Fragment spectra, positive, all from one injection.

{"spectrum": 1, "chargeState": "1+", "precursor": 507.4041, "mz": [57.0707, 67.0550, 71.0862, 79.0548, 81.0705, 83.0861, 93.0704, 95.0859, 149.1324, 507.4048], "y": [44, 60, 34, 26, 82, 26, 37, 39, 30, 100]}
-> Best ion formula, uncertain: C31H55O5+. Energy setting: 27.5.
Annotated peaks: 507.4048: C31H55O5+ (precursor); 149.1324: C11H17+; 95.0859: C7H11+; 93.0704: C7H9+; 83.0861: C6H11+; 81.0705: C6H9+; 79.0548: C6H7+; 71.0862: C5H11+; 67.0550: C5H7+; 57.0707: C4H9+

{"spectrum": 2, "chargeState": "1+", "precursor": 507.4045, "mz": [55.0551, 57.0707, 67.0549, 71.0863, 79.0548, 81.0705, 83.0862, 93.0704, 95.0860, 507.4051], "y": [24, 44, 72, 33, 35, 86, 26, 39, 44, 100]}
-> Best ion formula, uncertain: C31H55O5+. Energy setting: 27.5.
Annotated peaks: 507.4051: C31H55O5+ (precursor); 95.0860: C7H11+; 93.0704: C7H9+; 83.0862: C6H11+; 81.0705: C6H9+; 79.0548: C6H7+; 71.0863: C5H11+; 67.0549: C5H7+; 57.0707: C4H9+; 55.0551: C4H7+

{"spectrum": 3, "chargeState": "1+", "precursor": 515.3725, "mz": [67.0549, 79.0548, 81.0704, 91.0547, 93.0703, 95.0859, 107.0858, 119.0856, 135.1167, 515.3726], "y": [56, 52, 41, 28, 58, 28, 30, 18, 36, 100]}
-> Composition C32H51O5+; not identified further. Energy setting: 27.5.
Annotated peaks: 515.3726: C32H51O5+ (precursor); 135.1167: C10H15+; 119.0856: C9H11+; 107.0858: C8H11+; 95.0859: C7H11+; 93.0703: C7H9+; 91.0547: C7H7+; 81.0704: C6H9+; 79.0548: C6H7+; 67.0549: C5H7+

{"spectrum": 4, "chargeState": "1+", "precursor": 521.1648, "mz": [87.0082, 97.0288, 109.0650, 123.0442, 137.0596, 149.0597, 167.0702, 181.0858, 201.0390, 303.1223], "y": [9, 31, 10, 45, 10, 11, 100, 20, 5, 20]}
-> Composition C25H29O12+; not identified further. Energy setting: 27.5.
Annotated peaks: 303.1223: C17H19O5+; 201.0390: C8H9O6+; 181.0858: C10H13O3+; 167.0702: C9H11O3+; 149.0597: C9H9O2+; 137.0596: C8H9O2+; 123.0442: C7H7O2+; 109.0650: C7H9O+; 97.0288: C5H5O2+; 87.0082: C3H3O3+

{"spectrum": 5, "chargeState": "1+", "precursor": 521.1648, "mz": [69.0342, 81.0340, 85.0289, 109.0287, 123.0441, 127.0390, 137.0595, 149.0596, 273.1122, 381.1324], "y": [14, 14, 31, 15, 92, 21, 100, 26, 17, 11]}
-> Likely formula C25H28O12 ([M+H]+, ion C25H29O12+). Energy setting: 27.5.
Annotated peaks: 381.1324: C22H21O6+; 273.1122: C16H17O4+; 149.0596: C9H9O2+; 137.0595: C8H9O2+; 127.0390: C6H7O3+; 123.0441: C7H7O2+; 109.0287: C6H5O2+; 85.0289: C4H5O2+; 81.0340: C5H5O+; 69.0342: C4H5O+

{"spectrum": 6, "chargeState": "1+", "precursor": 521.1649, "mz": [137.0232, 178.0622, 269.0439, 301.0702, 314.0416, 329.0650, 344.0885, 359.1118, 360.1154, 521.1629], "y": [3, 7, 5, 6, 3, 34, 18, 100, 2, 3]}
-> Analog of Centaurein (COc1ccc(-c2oc3cc(OC4OC(CO)C(O)C(O)C4O)c(OC)c(O)c3c(=O)c2OC)cc1O); mass difference -1.9793, +CH2 -O. Ion C25H29O12+, neutral C25H28O12. Treat the relationship as a lead only. Energy setting: 27.5.
Annotated peaks: 521.1629: C25H29O12+ (precursor); 359.1118: C19H19O7+; 344.0885: C18H16O7+•; 329.0650: C17H13O7+; 301.0702: C16H13O6+; 269.0439: C15H9O5+

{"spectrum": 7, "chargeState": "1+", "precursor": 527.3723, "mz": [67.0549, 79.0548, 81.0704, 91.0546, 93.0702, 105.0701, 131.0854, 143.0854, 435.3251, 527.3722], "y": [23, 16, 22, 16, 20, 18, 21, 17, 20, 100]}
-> Composition C33H51O5+; not identified further. Energy setting: 27.5.
Annotated peaks: 527.3722: C33H51O5+ (precursor); 435.3251: C30H43O2+ (loss of C3H8O3); 143.0854: C11H11+; 131.0854: C10H11+; 105.0701: C8H9+; 93.0702: C7H9+; 91.0546: C7H7+; 81.0704: C6H9+; 79.0548: C6H7+; 67.0549: C5H7+

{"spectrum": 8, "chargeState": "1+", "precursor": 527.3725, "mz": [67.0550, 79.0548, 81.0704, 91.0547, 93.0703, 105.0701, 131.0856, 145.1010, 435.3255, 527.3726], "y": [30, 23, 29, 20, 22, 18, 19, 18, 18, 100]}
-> Composition C33H51O5+; not identified further. Energy setting: 27.5.
Annotated peaks: 527.3726: C33H51O5+ (precursor); 435.3255: C30H43O2+ (loss of C3H8O3); 145.1010: C11H13+; 131.0856: C10H11+; 105.0701: C8H9+; 93.0703: C7H9+; 91.0547: C7H7+; 81.0704: C6H9+; 79.0548: C6H7+; 67.0550: C5H7+

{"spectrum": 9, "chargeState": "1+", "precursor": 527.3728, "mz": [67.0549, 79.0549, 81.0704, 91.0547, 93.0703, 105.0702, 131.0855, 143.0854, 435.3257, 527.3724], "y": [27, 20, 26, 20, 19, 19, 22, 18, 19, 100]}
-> Composition C33H51O5+; not identified further. Energy setting: 27.5.
Annotated peaks: 527.3724: C33H51O5+ (precursor); 435.3257: C30H43O2+ (loss of C3H8O3); 143.0854: C11H11+; 131.0855: C10H11+; 105.0702: C8H9+; 93.0703: C7H9+; 91.0547: C7H7+; 81.0704: C6H9+; 79.0549: C6H7+; 67.0549: C5H7+

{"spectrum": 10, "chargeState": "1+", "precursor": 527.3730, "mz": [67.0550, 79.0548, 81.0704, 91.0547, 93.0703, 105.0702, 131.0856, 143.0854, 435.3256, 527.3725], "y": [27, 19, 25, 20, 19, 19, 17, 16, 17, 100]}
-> Composition C33H51O5+; not identified further. Energy setting: 27.5.
Annotated peaks: 527.3725: C33H51O5+ (precursor); 435.3256: C30H43O2+ (loss of C3H8O3); 143.0854: C11H11+; 131.0856: C10H11+; 105.0702: C8H9+; 93.0703: C7H9+; 91.0547: C7H7+; 81.0704: C6H9+; 79.0548: C6H7+; 67.0550: C5H7+

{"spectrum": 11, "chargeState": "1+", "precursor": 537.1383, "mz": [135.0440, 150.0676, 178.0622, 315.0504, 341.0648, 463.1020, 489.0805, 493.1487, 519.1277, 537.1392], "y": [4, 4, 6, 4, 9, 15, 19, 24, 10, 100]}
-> Composition C28H25O11+; not identified further. Energy setting: 27.5.
Annotated peaks: 537.1392: C28H25O11+ (precursor); 519.1277: C28H23O10+ (loss of H2O); 493.1487: C27H25O9+ (loss of CO2); 489.0805: C26H17O10+ (loss of C2H8O); 463.1020: C25H19O9+ (loss of C3H6O2); 341.0648: C18H13O7+; 315.0504: C16H11O7+; 178.0622: C10H10O3+•; 150.0676: C9H10O2+•; 135.0440: C8H7O2+

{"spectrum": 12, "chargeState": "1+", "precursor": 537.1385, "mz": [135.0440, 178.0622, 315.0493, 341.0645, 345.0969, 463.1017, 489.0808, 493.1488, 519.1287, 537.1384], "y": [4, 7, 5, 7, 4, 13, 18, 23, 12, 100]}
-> Composition C28H25O11+; not identified further. Energy setting: 27.5.
Annotated peaks: 537.1384: C28H25O11+ (precursor); 519.1287: C28H23O10+ (loss of H2O); 493.1488: C27H25O9+ (loss of CO2); 489.0808: C26H17O10+ (loss of C2H8O); 463.1017: C25H19O9+ (loss of C3H6O2); 345.0969: C18H17O7+; 341.0645: C18H13O7+; 315.0493: C16H11O7+; 178.0622: C10H10O3+•; 135.0440: C8H7O2+

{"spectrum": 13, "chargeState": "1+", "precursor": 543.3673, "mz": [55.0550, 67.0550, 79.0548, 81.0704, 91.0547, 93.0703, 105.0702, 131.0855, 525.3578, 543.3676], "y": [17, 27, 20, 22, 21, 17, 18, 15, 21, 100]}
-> Composition C33H51O6+; not identified further. Energy setting: 27.5.
Annotated peaks: 543.3676: C33H51O6+ (precursor); 525.3578: C33H49O5+ (loss of H2O); 131.0855: C10H11+; 105.0702: C8H9+; 93.0703: C7H9+; 91.0547: C7H7+; 81.0704: C6H9+; 79.0548: C6H7+; 67.0550: C5H7+; 55.0550: C4H7+

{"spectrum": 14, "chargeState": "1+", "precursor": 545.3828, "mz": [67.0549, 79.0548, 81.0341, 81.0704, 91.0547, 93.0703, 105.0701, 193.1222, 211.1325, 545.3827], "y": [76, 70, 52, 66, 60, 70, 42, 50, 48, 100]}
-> Composition C33H53O6+; not identified further. Energy setting: 27.5.
Annotated peaks: 545.3827: C33H53O6+ (precursor); 211.1325: C12H19O3+; 193.1222: C12H17O2+; 105.0701: C8H9+; 93.0703: C7H9+; 91.0547: C7H7+; 81.0704: C6H9+; 81.0341: C5H5O+; 79.0548: C6H7+; 67.0549: C5H7+

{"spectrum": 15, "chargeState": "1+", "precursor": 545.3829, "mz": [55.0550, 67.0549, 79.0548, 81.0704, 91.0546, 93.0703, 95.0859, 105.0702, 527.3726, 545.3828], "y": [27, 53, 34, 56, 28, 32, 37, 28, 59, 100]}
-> Composition C33H53O6+; not identified further. Energy setting: 27.5.
Annotated peaks: 545.3828: C33H53O6+ (precursor); 527.3726: C33H51O5+ (loss of H2O); 105.0702: C8H9+; 95.0859: C7H11+; 93.0703: C7H9+; 91.0546: C7H7+; 81.0704: C6H9+; 79.0548: C6H7+; 67.0549: C5H7+; 55.0550: C4H7+

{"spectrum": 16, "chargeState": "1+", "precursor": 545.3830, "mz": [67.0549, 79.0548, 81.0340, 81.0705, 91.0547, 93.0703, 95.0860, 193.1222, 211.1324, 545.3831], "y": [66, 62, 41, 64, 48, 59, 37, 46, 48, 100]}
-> Composition C33H53O6+; not identified further. Energy setting: 27.5.
Annotated peaks: 545.3831: C33H53O6+ (precursor); 211.1324: C12H19O3+; 193.1222: C12H17O2+; 95.0860: C7H11+; 93.0703: C7H9+; 91.0547: C7H7+; 81.0705: C6H9+; 81.0340: C5H5O+; 79.0548: C6H7+; 67.0549: C5H7+

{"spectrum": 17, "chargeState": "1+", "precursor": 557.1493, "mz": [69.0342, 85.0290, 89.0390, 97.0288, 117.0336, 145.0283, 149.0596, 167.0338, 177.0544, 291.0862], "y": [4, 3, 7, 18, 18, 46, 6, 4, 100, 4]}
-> Best ion formula, uncertain: C24H29O15+. Energy setting: 27.5.
Annotated peaks: 291.0862: C15H15O6+; 177.0544: C10H9O3+; 167.0338: C8H7O4+; 149.0596: C9H9O2+; 145.0283: C9H5O2+; 117.0336: C8H5O+; 97.0288: C5H5O2+; 89.0390: C7H5+

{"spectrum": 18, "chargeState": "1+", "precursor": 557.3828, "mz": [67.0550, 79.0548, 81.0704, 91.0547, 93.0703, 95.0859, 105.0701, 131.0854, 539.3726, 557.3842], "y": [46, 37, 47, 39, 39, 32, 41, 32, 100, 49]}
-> Composition C34H53O6+; not identified further. Energy setting: 27.5.
Annotated peaks: 557.3842: C34H53O6+ (precursor); 539.3726: C34H51O5+ (loss of H2O); 131.0854: C10H11+; 105.0701: C8H9+; 95.0859: C7H11+; 93.0703: C7H9+; 91.0547: C7H7+; 81.0704: C6H9+; 79.0548: C6H7+; 67.0550: C5H7+

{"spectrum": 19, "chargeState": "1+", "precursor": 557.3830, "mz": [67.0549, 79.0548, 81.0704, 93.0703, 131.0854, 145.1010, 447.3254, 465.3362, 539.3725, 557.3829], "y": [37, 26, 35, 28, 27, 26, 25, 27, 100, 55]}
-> Composition C34H53O6+; not identified further. Energy setting: 27.5.
Annotated peaks: 557.3829: C34H53O6+ (precursor); 539.3725: C34H51O5+ (loss of H2O); 465.3362: C31H45O3+ (loss of C3H8O3); 447.3254: C31H43O2+; 145.1010: C11H13+; 131.0854: C10H11+; 93.0703: C7H9+; 81.0704: C6H9+; 79.0548: C6H7+; 67.0549: C5H7+

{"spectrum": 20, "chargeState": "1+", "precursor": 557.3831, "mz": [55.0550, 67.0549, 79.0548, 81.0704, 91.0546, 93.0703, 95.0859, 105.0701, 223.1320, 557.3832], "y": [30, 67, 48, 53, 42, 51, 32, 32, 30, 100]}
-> Composition C34H53O6+; not identified further. Energy setting: 27.5.
Annotated peaks: 557.3832: C34H53O6+ (precursor); 223.1320: C13H19O3+; 105.0701: C8H9+; 95.0859: C7H11+; 93.0703: C7H9+; 91.0546: C7H7+; 81.0704: C6H9+; 79.0548: C6H7+; 67.0549: C5H7+; 55.0550: C4H7+

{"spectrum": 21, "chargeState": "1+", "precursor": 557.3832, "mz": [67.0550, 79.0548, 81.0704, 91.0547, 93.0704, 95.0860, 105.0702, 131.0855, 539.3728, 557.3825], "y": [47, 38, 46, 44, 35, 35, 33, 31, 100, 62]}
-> Composition C34H53O6+; not identified further. Energy setting: 27.5.
Annotated peaks: 557.3825: C34H53O6+ (precursor); 539.3728: C34H51O5+ (loss of H2O); 131.0855: C10H11+; 105.0702: C8H9+; 95.0860: C7H11+; 93.0704: C7H9+; 91.0547: C7H7+; 81.0704: C6H9+; 79.0548: C6H7+; 67.0550: C5H7+

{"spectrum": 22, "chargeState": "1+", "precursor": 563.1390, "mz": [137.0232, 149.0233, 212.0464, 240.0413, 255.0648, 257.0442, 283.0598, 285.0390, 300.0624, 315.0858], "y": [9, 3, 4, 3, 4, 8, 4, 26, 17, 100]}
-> Likely formula C26H26O14 ([M+H]+, ion C26H27O14+). Class: Isoflavonoids. Energy setting: 27.5.
Annotated peaks: 315.0858: C17H15O6+; 300.0624: C16H12O6+•; 285.0390: C15H9O6+; 257.0442: C14H9O5+; 137.0232: C7H5O3+

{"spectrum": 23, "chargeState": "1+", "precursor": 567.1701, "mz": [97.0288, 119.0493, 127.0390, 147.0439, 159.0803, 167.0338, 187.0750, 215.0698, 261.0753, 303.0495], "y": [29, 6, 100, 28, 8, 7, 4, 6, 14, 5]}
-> Composition C26H31O14+; not identified further. Class: Cinnamic acids and derivatives. Energy setting: 27.5.
Annotated peaks: 303.0495: C15H11O7+; 261.0753: C14H13O5+; 215.0698: C13H11O3+; 187.0750: C12H11O2+; 167.0338: C8H7O4+; 159.0803: C11H11O+; 147.0439: C9H7O2+; 127.0390: C6H7O3+; 119.0493: C8H7O+; 97.0288: C5H5O2+

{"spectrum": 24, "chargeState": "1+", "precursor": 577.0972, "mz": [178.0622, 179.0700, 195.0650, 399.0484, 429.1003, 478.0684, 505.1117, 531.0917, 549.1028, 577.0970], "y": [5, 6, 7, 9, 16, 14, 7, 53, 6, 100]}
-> Best ion formula, uncertain: C29H21O13+. Energy setting: 27.5.
Annotated peaks: 577.0970: C29H21O13+ (precursor); 549.1028: C28H21O12+ (loss of CO); 531.0917: C28H19O11+ (loss of CH2O2); 505.1117: C27H21O10+ (loss of C2O3); 195.0650: C10H11O4+; 179.0700: C10H11O3+; 178.0622: C10H10O3+•

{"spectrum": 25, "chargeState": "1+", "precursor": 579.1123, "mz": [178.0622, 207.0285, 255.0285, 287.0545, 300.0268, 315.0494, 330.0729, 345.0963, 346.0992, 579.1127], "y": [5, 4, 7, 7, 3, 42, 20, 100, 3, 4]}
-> Best ion formula, uncertain: C29H23O13+. Energy setting: 27.5.
Annotated peaks: 579.1127: C29H23O13+ (precursor); 345.0963: C18H17O7+; 330.0729: C17H14O7+•; 315.0494: C16H11O7+; 287.0545: C15H11O6+

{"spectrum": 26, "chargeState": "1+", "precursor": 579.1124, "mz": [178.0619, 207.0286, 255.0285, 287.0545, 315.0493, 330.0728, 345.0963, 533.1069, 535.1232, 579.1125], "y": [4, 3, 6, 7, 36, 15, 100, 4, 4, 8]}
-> Best ion formula, uncertain: C29H23O13+. Energy setting: 27.5.
Annotated peaks: 579.1125: C29H23O13+ (precursor); 533.1069: C28H21O11+ (loss of CH2O2); 345.0963: C18H17O7+; 330.0728: C17H14O7+•; 315.0493: C16H11O7+; 287.0545: C15H11O6+

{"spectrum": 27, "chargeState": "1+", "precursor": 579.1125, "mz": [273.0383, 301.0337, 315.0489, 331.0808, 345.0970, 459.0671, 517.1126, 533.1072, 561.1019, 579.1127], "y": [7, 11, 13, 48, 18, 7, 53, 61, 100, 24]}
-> Composition C29H23O13+; not identified further. Energy setting: 27.5.
Annotated peaks: 579.1127: C29H23O13+ (precursor); 561.1019: C29H21O12+ (loss of H2O); 533.1072: C28H21O11+ (loss of CH2O2); 517.1126: C28H21O10+ (loss of CH2O3); 345.0970: C18H17O7+; 331.0808: C17H15O7+; 315.0489: C16H11O7+; 301.0337: C15H9O7+; 273.0383: C14H9O6+

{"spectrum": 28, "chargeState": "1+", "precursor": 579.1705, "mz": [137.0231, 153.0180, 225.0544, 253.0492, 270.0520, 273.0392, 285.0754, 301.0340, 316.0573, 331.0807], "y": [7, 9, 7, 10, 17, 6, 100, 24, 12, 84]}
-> Likely formula C27H30O14 ([M+H]+, ion C27H31O14+). Energy setting: 27.5.
Annotated peaks: 331.0807: C17H15O7+; 316.0573: C16H12O7+•; 301.0340: C15H9O7+; 285.0754: C16H13O5+; 273.0392: C14H9O6+; 270.0520: C15H10O5+•; 253.0492: C15H9O4+; 225.0544: C14H9O3+; 153.0180: C7H5O4+; 137.0231: C7H5O3+

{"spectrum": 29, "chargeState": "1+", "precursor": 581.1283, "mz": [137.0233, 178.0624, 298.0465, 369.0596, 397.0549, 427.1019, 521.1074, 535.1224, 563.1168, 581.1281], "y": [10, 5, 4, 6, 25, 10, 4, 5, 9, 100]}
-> Best ion formula, uncertain: C29H25O13+. Energy setting: 27.5.
Annotated peaks: 581.1281: C29H25O13+ (precursor); 563.1168: C29H23O12+ (loss of H2O); 535.1224: C28H23O11+ (loss of CH2O2); 521.1074: C27H21O11+ (loss of C2H4O2); 427.1019: C22H19O9+; 397.0549: C20H13O9+; 369.0596: C19H13O8+; 298.0465: C16H10O6+•; 178.0624: C10H10O3+•; 137.0233: C7H5O3+

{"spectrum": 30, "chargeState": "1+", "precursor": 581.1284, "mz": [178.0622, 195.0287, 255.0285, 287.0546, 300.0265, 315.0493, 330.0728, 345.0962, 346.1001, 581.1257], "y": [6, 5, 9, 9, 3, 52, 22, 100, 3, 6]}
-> Level 4: C29H25O13+. Energy setting: 27.5.
Annotated peaks: 581.1257: C29H25O13+ (precursor); 345.0962: C18H17O7+; 330.0728: C17H14O7+•; 315.0493: C16H11O7+; 287.0546: C15H11O6+; 195.0287: C9H7O5+

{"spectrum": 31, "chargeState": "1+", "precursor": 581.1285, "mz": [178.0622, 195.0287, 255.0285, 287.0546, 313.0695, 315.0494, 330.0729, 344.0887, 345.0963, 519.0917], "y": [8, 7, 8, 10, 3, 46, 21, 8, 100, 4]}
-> Precursor ion composition C29H25O13+; no structure assigned. Energy setting: 27.5.
Annotated peaks: 519.0917: C27H19O11+ (loss of C2H6O2); 345.0963: C18H17O7+; 330.0729: C17H14O7+•; 315.0494: C16H11O7+; 287.0546: C15H11O6+; 195.0287: C9H7O5+

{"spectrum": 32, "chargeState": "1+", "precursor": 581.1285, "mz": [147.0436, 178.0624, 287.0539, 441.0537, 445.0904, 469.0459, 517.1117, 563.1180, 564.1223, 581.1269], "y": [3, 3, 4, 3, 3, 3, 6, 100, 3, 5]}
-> Composition C29H25O13+; not identified further. Energy setting: 27.5.
Annotated peaks: 581.1269: C29H25O13+ (precursor); 563.1180: C29H23O12+ (loss of H2O); 517.1117: C28H21O10+ (loss of CH2O2 + H2O)

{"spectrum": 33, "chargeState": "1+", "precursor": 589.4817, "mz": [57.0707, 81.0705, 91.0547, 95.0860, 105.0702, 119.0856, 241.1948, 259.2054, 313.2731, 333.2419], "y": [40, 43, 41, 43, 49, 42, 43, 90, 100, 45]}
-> Likely formula C37H64O5 ([M+H]+, ion C37H65O5+). Class: Glycerolipids. Energy setting: 27.5.
Annotated peaks: 333.2419: C21H33O3+; 313.2731: C19H37O3+; 259.2054: C18H27O+; 241.1948: C18H25+; 119.0856: C9H11+; 105.0702: C8H9+; 95.0860: C7H11+; 91.0547: C7H7+; 81.0705: C6H9+; 57.0707: C4H9+

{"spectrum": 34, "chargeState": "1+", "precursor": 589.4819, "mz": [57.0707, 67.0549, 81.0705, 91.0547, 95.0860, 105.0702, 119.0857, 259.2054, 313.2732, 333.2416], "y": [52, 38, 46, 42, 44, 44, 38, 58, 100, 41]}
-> Likely formula C37H64O5 ([M+H]+, ion C37H65O5+). Class: Glycerolipids. Energy setting: 27.5.
Annotated peaks: 333.2416: C21H33O3+; 313.2732: C19H37O3+; 259.2054: C18H27O+; 119.0857: C9H11+; 105.0702: C8H9+; 95.0860: C7H11+; 91.0547: C7H7+; 81.0705: C6H9+; 67.0549: C5H7+; 57.0707: C4H9+

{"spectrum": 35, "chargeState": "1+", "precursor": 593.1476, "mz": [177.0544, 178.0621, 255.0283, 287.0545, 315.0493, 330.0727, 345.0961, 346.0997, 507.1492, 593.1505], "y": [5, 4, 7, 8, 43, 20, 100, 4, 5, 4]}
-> Likely formula C27H28O15 ([M+H]+, ion C27H29O15+). Energy setting: 27.5.
Annotated peaks: 593.1505: C27H29O15+ (precursor); 507.1492: C24H27O12+ (loss of C3H2O3); 345.0961: C18H17O7+; 330.0727: C17H14O7+•; 315.0493: C16H11O7+; 287.0545: C15H11O6+; 177.0544: C10H9O3+
Ranked candidates for C27H28O15 [M+H]+: COc1cc(OC)c(-c2coc3cc(OC4OC(COC(=O)CC(=O)O)C(O)C(O)C4O)cc(O)c3c2=O)cc1OC (in silico) 0.15; not listed 0.85

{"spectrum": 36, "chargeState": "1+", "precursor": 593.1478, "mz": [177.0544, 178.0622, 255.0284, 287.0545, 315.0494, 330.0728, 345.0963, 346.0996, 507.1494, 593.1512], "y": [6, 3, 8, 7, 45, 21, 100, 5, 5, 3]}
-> Likely formula C27H28O15 ([M+H]+, ion C27H29O15+). Class: Isoflavonoids. Energy setting: 27.5.
Annotated peaks: 593.1512: C27H29O15+ (precursor); 507.1494: C24H27O12+ (loss of C3H2O3); 345.0963: C18H17O7+; 330.0728: C17H14O7+•; 315.0494: C16H11O7+; 287.0545: C15H11O6+; 177.0544: C10H9O3+
Ranked candidates for C27H28O15 [M+H]+: COc1cc(OC)c(-c2coc3cc(OC4OC(COC(=O)CC(=O)O)C(O)C(O)C4O)cc(O)c3c2=O)cc1OC (in silico) 0.15; not listed 0.85

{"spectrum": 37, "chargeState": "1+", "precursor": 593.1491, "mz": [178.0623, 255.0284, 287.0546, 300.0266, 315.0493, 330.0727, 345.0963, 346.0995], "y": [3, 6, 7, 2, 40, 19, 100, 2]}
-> Likely formula C27H28O15 ([M+H]+, ion C27H29O15+). Class: Isoflavonoids. Energy setting: 27.5.
Annotated peaks: 345.0963: C18H17O7+; 330.0727: C17H14O7+•; 315.0493: C16H11O7+; 287.0546: C15H11O6+
Ranked candidates for C27H28O15 [M+H]+: COc1cc(OC)c(-c2coc3cc(OC4OC(COC(=O)CC(=O)O)C(O)C(O)C4O)cc(O)c3c2=O)cc1OC (in silico) 0.15; not listed 0.85

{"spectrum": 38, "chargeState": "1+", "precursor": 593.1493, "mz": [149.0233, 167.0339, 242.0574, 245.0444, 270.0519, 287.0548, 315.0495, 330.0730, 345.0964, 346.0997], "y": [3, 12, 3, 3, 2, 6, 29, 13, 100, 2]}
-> Likely formula C27H28O15 ([M+H]+, ion C27H29O15+). Class: Isoflavonoids. Energy setting: 27.5.
Annotated peaks: 345.0964: C18H17O7+; 330.0730: C17H14O7+•; 315.0495: C16H11O7+; 287.0548: C15H11O6+; 167.0339: C8H7O4+
Ranked candidates for C27H28O15 [M+H]+: COc1cc(OC)c(-c2coc3cc(OC4OC(COC(=O)CC(=O)O)C(O)C(O)C4O)cc(O)c3c2=O)cc1OC (in silico) 0.15; not listed 0.85
